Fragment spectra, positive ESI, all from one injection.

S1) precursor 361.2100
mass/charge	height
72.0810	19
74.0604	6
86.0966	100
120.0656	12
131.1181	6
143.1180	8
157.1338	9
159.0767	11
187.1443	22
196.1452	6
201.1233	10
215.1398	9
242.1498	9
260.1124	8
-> C15H29N4O6+; most likely C15H28N4O6 as [M+H]+. No structure assigned. Eluted at 0.5 min.
Fragment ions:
260.1124: C11H18NO6+
242.1498: C11H20N3O3+
215.1398: C10H19N2O3+
201.1233: C9H17N2O3+
196.1452: C10H18N3O+
187.1443: C9H19N2O2+
159.0767: C6H11N2O3+
157.1338: C8H17N2O+
143.1180: C7H15N2O+
131.1181: C6H15N2O+
120.0656: C4H10NO3+
86.0966: C5H12N+
74.0604: C3H8NO+
72.0810: C4H10N+

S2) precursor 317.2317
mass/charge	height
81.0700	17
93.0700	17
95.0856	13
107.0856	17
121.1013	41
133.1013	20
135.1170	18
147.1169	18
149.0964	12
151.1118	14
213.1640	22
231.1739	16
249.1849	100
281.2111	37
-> C17H33O5+; most likely C17H32O5 as [M+H]+. No structure assigned. Eluted at 3.6 min.
Fragment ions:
281.2111: C17H29O3+
249.1849: C16H25O2+
231.1739: C16H23O+
213.1640: C16H21+
151.1118: C10H15O+
149.0964: C10H13O+
147.1169: C11H15+
135.1170: C10H15+
133.1013: C10H13+
121.1013: C9H13+
107.0856: C8H11+
95.0856: C7H11+
93.0700: C7H9+
81.0700: C6H9+

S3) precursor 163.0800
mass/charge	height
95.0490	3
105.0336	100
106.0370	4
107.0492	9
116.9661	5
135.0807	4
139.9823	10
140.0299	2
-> Unassigned. Eluted at 3.1 min.

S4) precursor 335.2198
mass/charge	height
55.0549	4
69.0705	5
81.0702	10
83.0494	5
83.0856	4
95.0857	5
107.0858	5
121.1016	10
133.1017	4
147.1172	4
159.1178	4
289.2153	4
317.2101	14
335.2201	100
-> The ion is C18H32NaO4+. Another ion of the same compound would help confirm this. Eluted at 3.5 min.
Fragment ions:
335.2201: C18H32NaO4+ (precursor)
317.2101: C18H30NaO3+
289.2153: C17H30NaO2+
159.1178: C12H15+
147.1172: C11H15+
133.1017: C10H13+
121.1016: C9H13+
107.0858: C8H11+
95.0857: C7H11+
83.0856: C6H11+
83.0494: C5H7O+
81.0702: C6H9+
69.0705: C5H9+
55.0549: C4H7+

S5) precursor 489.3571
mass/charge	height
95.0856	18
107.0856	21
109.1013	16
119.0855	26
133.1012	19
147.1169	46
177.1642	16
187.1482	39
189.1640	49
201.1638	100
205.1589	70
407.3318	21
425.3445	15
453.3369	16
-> Formula C30H48O5, ion [M+H]+. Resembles euscaphic acid (C1=C2C3C(C(=O)O)(CCC(C)C3(C)O)CCC2(C)C2(C)CCC3C(C)(C)C(O)C(O)CC3(C)C2C1) but not peak for peak; possibly an isomer. Alternative with the same formula: arjunic acid (CC1(C)CCC2(C(=O)O)CCC3(C)C(=CCC4C5(C)CC(O)C(O)C(C)(C)C5CCC43C)C2C1O). Compound class: Lipids and lipid-like molecules / Prenol lipids. Eluted at 3.8 min.
Fragment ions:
453.3369: C30H45O3+
407.3318: C29H43O+
205.1589: C14H21O+
201.1638: C15H21+
189.1640: C14H21+
187.1482: C14H19+
177.1642: C13H21+
147.1169: C11H15+
133.1012: C10H13+
119.0855: C9H11+
109.1013: C8H13+
107.0856: C8H11+

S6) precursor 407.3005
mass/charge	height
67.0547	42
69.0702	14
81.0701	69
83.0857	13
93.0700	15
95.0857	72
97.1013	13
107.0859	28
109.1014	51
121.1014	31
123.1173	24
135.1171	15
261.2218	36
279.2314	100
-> C21H43O7+; most likely C21H42O7 as [M+H]+. No structure assigned. Likely class: Fatty Acyls. Eluted at 2.9 min.
Fragment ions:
279.2314: C18H31O2+
261.2218: C18H29O+
135.1171: C10H15+
123.1173: C9H15+
121.1014: C9H13+
109.1014: C8H13+
107.0859: C8H11+
97.1013: C7H13+
95.0857: C7H11+
93.0700: C7H9+
83.0857: C6H11+
81.0701: C6H9+
69.0702: C5H9+
67.0547: C5H7+

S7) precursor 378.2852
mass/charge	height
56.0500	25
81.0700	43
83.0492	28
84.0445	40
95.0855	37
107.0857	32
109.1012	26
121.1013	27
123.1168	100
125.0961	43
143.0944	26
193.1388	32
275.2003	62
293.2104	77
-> The ion is C19H40NO6+. Eluted at 3.5 min.
Fragment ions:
293.2104: C18H29O3+
275.2003: C18H27O2+
125.0961: C8H13O+
123.1168: C9H15+
121.1013: C9H13+
109.1012: C8H13+
107.0857: C8H11+
95.0855: C7H11+
83.0492: C5H7O+
81.0700: C6H9+

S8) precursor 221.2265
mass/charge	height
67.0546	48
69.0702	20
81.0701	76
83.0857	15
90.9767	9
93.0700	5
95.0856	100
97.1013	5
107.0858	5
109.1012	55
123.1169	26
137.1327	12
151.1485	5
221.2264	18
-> The ion is C16H29+. Eluted at 3.3 min.
Fragment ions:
221.2264: C16H29+ (precursor)
151.1485: C11H19+
137.1327: C10H17+
123.1169: C9H15+
109.1012: C8H13+
107.0858: C8H11+
97.1013: C7H13+
95.0856: C7H11+
93.0700: C7H9+
83.0857: C6H11+
81.0701: C6H9+
69.0702: C5H9+
67.0546: C5H7+

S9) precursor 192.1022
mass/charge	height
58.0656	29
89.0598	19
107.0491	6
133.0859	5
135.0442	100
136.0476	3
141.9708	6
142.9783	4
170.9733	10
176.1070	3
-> The ion is C11H14NO2+. Eluted at 0.6 min.
Fragment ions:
135.0442: C8H7O2+
107.0491: C7H7O+
58.0656: C3H8N+

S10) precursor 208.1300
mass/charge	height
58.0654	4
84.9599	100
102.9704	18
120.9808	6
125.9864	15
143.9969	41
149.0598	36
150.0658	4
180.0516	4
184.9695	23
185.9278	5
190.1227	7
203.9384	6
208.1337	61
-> Unassigned. Eluted at 1.3 min.

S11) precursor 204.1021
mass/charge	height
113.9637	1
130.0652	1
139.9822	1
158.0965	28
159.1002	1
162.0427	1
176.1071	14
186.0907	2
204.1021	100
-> The ion is C12H14NO2+. Eluted at 2.6 min.
Fragment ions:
204.1021: C12H14NO2+ (precursor)
186.0907: C12H12NO+
176.1071: C11H14NO+
158.0965: C11H12N+
130.0652: C9H8N+

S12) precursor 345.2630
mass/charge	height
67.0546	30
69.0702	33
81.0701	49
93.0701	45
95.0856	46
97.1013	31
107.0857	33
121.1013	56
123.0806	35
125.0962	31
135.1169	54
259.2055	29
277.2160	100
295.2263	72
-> C19H37O5+; most likely C19H36O5 as [M+H]+. No structure assigned. Likely class: Fatty Acyls. Eluted at 3.7 min.
Fragment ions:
295.2263: C18H31O3+
277.2160: C18H29O2+
259.2055: C18H27O+
135.1169: C10H15+
125.0962: C8H13O+
123.0806: C8H11O+
121.1013: C9H13+
107.0857: C8H11+
97.1013: C7H13+
95.0856: C7H11+
93.0701: C7H9+
81.0701: C6H9+
69.0702: C5H9+
67.0546: C5H7+

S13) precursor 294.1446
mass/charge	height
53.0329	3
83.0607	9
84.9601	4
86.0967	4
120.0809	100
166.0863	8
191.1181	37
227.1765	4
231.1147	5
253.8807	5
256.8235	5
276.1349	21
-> Tentative composition C14H20N3O4+. Another ion of the same compound would help confirm this. Eluted at 0.9 min.
Fragment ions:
276.1349: C14H18N3O3+
191.1181: C11H15N2O+
166.0863: C9H12NO2+
120.0809: C8H10N+
86.0967: C5H12N+
83.0607: C4H7N2+

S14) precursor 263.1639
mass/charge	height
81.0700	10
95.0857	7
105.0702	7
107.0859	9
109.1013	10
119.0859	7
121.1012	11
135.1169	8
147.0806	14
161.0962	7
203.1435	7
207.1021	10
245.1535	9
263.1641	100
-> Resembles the [M+H-H2O]+ spectrum of Walleminone (C=C1CC(O)C(O)C(C)C(=O)CC2C1CC2(C)C, m/z 235.1693); the precursor differs by +CO. Ion formula C16H23O3+. The link is tentative. Eluted at 3.4 min.
Fragment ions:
263.1641: C16H23O3+ (precursor)
245.1535: C16H21O2+
203.1435: C14H19O+
161.0962: C11H13O+
147.0806: C10H11O+
135.1169: C10H15+
121.1012: C9H13+
119.0859: C9H11+
109.1013: C8H13+
107.0859: C8H11+
105.0702: C8H9+
95.0857: C7H11+
81.0700: C6H9+

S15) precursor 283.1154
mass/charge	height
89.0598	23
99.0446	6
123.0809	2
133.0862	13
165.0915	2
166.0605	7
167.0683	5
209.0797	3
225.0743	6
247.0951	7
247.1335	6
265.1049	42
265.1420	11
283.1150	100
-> C12H20NaO6+; most likely C12H20O6 as [M+Na]+. No structure assigned. Eluted at 1.9 min.
Fragment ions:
283.1150: C12H20NaO6+ (precursor)
265.1049: C12H18NaO5+
225.0743: C9H14NaO5+
209.0797: C9H14NaO4+
167.0683: C7H12NaO3+
165.0915: C10H13O2+
133.0862: C6H13O3+
123.0809: C8H11O+
99.0446: C5H7O2+
89.0598: C4H9O2+

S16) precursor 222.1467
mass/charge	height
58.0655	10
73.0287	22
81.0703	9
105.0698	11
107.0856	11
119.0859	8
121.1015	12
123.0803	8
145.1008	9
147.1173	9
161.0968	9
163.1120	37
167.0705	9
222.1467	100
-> The ion is C11H21NNaO2+. Another ion of the same compound would help confirm this. Eluted at 2.7 min.
Fragment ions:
222.1467: C11H21NNaO2+ (precursor)
163.1120: C11H15O+
147.1173: C11H15+
145.1008: C11H13+
123.0803: C8H11O+
121.1015: C9H13+
119.0859: C9H11+
107.0856: C8H11+
105.0698: C8H9+
81.0703: C6H9+
73.0287: C3H5O2+
58.0655: C3H8N+

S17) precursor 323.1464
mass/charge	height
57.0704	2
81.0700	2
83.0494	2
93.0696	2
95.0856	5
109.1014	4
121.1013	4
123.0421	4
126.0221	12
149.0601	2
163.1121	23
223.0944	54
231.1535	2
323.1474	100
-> C15H24NaO6+; most likely C15H24O6 as [M+Na]+. No structure assigned. Eluted at 3.7 min.
Fragment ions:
323.1474: C15H24NaO6+ (precursor)
223.0944: C10H16NaO4+
163.1121: C11H15O+
123.0421: C5H8NaO2+
121.1013: C9H13+
109.1014: C8H13+
95.0856: C7H11+

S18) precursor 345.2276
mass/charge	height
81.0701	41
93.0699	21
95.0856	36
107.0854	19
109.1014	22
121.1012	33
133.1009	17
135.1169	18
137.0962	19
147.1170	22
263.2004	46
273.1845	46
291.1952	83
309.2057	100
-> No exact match. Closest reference: FA 18:2;O3 ([M+H-H2O]+ 311.2217), shifted by +34.0055 (+H2O2). Ion formula C18H33O6+. Treat the relationship as a lead only. Eluted at 2.9 min.
Fragment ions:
309.2057: C18H29O4+
291.1952: C18H27O3+
273.1845: C18H25O2+
263.2004: C17H27O2+
147.1170: C11H15+
137.0962: C9H13O+
135.1169: C10H15+
133.1009: C10H13+
121.1012: C9H13+
109.1014: C8H13+
107.0854: C8H11+
95.0856: C7H11+
93.0699: C7H9+
81.0701: C6H9+

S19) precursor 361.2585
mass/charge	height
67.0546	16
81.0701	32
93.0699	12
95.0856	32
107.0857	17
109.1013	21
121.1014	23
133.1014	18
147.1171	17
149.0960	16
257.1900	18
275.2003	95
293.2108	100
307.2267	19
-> C19H37O6+; most likely C19H36O6 as [M+H]+. No structure assigned. Likely class: Fatty Acyls. Eluted at 3.4 min.
Fragment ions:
307.2267: C19H31O3+
293.2108: C18H29O3+
275.2003: C18H27O2+
257.1900: C18H25O+
149.0960: C10H13O+
147.1171: C11H15+
133.1014: C10H13+
121.1014: C9H13+
109.1013: C8H13+
107.0857: C8H11+
95.0856: C7H11+
93.0699: C7H9+
81.0701: C6H9+
67.0546: C5H7+

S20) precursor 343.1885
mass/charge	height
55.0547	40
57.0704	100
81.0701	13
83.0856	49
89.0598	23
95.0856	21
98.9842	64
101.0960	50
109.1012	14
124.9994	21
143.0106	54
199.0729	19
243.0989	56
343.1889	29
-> C14H32O7P+; most likely C14H31O7P as [M+H]+. No structure assigned. Likely class: Organic phosphoric acids and derivatives. Eluted at 3.3 min.
Structure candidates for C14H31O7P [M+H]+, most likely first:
bis(2-butoxyethyl) 2-hydroxyethyl phosphate, CCCCOCCOP(=O)(OCCO)OCCOCCCC: 30%
CCCCOCCOCCOP(=O)(O)OCCOCCCC (in silico): 11%
other: 59%
Fragment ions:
343.1889: C14H32O7P+ (precursor)
243.0989: C8H20O6P+
199.0729: C6H16O5P+
143.0106: C2H8O5P+
124.9994: C2H6O4P+
109.1012: C8H13+
101.0960: C6H13O+
98.9842: H4O4P+
95.0856: C7H11+
89.0598: C4H9O2+
83.0856: C6H11+
81.0701: C6H9+
57.0704: C4H9+
55.0547: C4H7+

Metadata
Source given for the study: environmental samples
Acquired on: Q Exactive
Preparation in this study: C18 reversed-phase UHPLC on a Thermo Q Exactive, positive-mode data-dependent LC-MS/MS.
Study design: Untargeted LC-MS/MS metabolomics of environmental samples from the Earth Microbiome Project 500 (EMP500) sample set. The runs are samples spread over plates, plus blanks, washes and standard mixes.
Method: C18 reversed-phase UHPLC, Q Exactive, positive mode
Data set: EMP 500 Metabolomics
